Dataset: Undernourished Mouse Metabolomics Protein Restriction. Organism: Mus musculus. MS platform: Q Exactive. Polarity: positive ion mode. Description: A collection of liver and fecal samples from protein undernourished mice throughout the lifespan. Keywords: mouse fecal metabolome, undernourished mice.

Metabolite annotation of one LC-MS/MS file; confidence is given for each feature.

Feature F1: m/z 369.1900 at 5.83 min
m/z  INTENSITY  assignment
55.0544  8  C4H7+
57.0336  9  C3H5O+
57.0700  93  C4H9+
67.0542  19  C5H7+
95.0853  7  C7H11+
109.1011  13  C8H13+
123.0438  57  C7H7O2+
127.1114  24  C8H15O+
137.0593  10  C8H9O2+
151.0387  89  C8H7O3+
165.0544  8  C9H9O3+
181.0489  10  C9H9O4+
201.1480  43  C11H21O3+
225.0759  12  C11H13O5+
249.1476  100  C15H21O3+
259.1312  9  C16H19O3+
277.1426  87  C16H21O4+ loss of C3H8O3
351.1786  91  C19H27O6+ loss of H2O
Interpretation: Ion formula C19H29O7+; adduct and structure open. Confidence 1.00.

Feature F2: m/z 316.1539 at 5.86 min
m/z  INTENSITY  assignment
67.0542  14  C5H7+
69.0698  6  C5H9+
81.0697  16  C6H9+
93.0699  5  C7H9+
95.0853  14  C7H11+
131.0488  5  C9H7O+
193.1007  5  C15H13+
211.0749  42  C14H11O2+
213.0904  11  C14H13O2+
221.0951  11  C16H13O+ loss of C2H9NO3
224.0820  10
237.0901  12  C16H13O2+ loss of C2H9NO2
239.1059  100  C16H15O2+ loss of C2H7NO2
253.1209  7  C17H17O2+ loss of CH5NO2
279.2310  10
280.2339  10
281.1164  30  C18H17O3+ loss of H2O + NH3
299.1269  76  C18H19O4+ loss of NH3
Interpretation: Ion C18H22NO4+, likely [M+NH4]+ of C18H18O4; structure open. Confidence 0.99.
Structure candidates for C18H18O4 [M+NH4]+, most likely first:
  35% O=C1CCc2ccc(O)c(c2)-c2cc(ccc2O)CCCO1
  65% not listed

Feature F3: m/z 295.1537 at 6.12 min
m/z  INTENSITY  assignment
55.0543  22  C4H7+
57.0700  100  C4H9+
67.0542  38  C5H7+
69.0698  14  C5H9+
71.0852  15  C5H11+
79.0540  12  C6H7+
81.0697  25  C6H9+
83.0853  13  C6H11+
93.0696  18  C7H9+
95.0853  14  C7H11+
107.0853  12  C8H11+
109.1011  19  C8H13+
123.0438  31  C7H7O2+
127.1114  63  C8H15O+
151.0388  71  C8H7O3+
249.1477  61  C15H21O3+ loss of CH2O2
277.1427  48  C16H21O4+ loss of H2O
277.2154  43
Interpretation: Ion C16H23O5+, likely [M+H]+ of C16H22O5; structure open. Confidence 0.95.
Structure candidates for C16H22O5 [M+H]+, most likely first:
  47% Cytosporone A, CCCCCCCC(=O)c1c(O)cc(O)cc1CC(=O)O
  53% not listed

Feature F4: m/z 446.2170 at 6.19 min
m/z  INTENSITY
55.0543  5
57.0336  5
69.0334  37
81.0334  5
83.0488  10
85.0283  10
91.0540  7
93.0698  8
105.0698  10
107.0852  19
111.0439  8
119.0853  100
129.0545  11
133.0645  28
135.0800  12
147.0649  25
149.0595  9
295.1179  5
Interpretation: Unknown.

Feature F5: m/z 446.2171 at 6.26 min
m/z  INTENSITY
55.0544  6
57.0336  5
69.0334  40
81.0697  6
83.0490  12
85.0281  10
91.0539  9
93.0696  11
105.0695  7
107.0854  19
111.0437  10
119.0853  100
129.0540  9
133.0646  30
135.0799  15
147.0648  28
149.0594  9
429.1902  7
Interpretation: No confident match or formula.

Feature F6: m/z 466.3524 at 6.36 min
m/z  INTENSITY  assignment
55.0544  12  C4H7+
67.0542  8  C5H7+
69.0697  8  C5H9+
81.0697  12  C6H9+
91.0541  8  C7H7+
93.0699  9  C7H9+
95.0855  14  C7H11+
97.1011  9  C7H13+
105.0699  8  C8H9+
107.0858  7  C8H11+
109.1012  8  C8H13+
123.0803  6  C8H11O+
133.1014  6  C10H13+
145.1015  13  C11H13+
159.1165  7  C12H15+
395.2926  20  C27H39O2+ loss of H9NO3
413.3040  100  C27H41O3+ loss of 2 H2O + NH3
466.3499  16  C27H48NO5+ precursor
Interpretation: Ion formula C27H48NO5+; adduct and structure open. Class: Steroids and steroid derivatives. Confidence 0.99.

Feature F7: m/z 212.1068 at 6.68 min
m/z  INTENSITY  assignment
82.0445  6
91.0538  23  C7H7+
106.0646  19  C7H8N+
107.0489  20  C7H7O+
118.0648  71  C8H8N+ loss of C6H6O
195.0804  16  C14H11O+ loss of NH3
212.1068  100  C14H14NO+ precursor
Interpretation: Ion formula C14H14NO+; adduct and structure open. Confidence 1.00.

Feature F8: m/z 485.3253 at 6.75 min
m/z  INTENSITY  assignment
57.0700  18  C4H9+
81.0697  18  C6H9+
95.0854  23  C7H11+
107.0489  75  C7H7O+
109.0281  38  C6H5O2+
121.0643  30  C8H9O+
165.0177  72  C8H5O4+
177.0178  90  C9H5O4+
183.0283  23  C8H7O5+
195.0285  100  C9H7O5+
271.0591  25
273.0746  16  C15H13O5+
285.0750  28
297.0745  47
313.2728  65  C19H37O3+
379.1158  50
391.1163  99
467.3167  17  C30H43O4+ loss of H2O
Interpretation: Ion formula C30H45O5+; adduct and structure open. This ion alone may not settle the call. Confidence 0.90.

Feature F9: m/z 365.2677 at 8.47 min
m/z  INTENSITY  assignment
55.0543  6  C4H7+
57.0699  8  C4H9+
67.0540  10  C5H7+
69.0697  15  C5H9+
79.0538  6  C6H7+
81.0694  13  C6H9+
93.0695  13  C7H9+
107.0854  12  C8H11+
109.0645  6  C7H9O+
135.1162  9  C10H15+
167.1414  6
193.1218  100  C12H17O2+
205.1581  8  C14H21O+
217.1431  19  C11H21O4+
263.1991  38  C17H27O2+
291.2682  6  C20H35O+ loss of C2H2O3
347.2559  66  C22H35O3+ loss of H2O
365.2668  16  C22H37O4+ precursor
Interpretation: Ion formula C22H37O4+; adduct and structure open. Class: Fatty Acyls. Confidence 1.00.

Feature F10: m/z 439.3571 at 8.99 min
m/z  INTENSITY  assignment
55.0545  28  C4H7+
69.0699  20  C5H9+
81.0699  17  C6H9+
83.0854  29  C6H11+
93.0697  11  C7H9+
95.0855  14  C7H11+
105.0697  15  C8H9+
107.0855  16  C8H11+
109.1008  9  C8H13+
119.0855  11  C9H11+
121.1009  10  C9H13+
133.1015  13  C10H13+
157.1019  10
159.0803  29  C11H11O+
299.2024  31
299.2328  9
301.2158  100  C20H29O2+
439.3563  51  C30H47O2+ precursor
Interpretation: Ion formula C30H47O2+; adduct and structure open. Confidence 0.99.
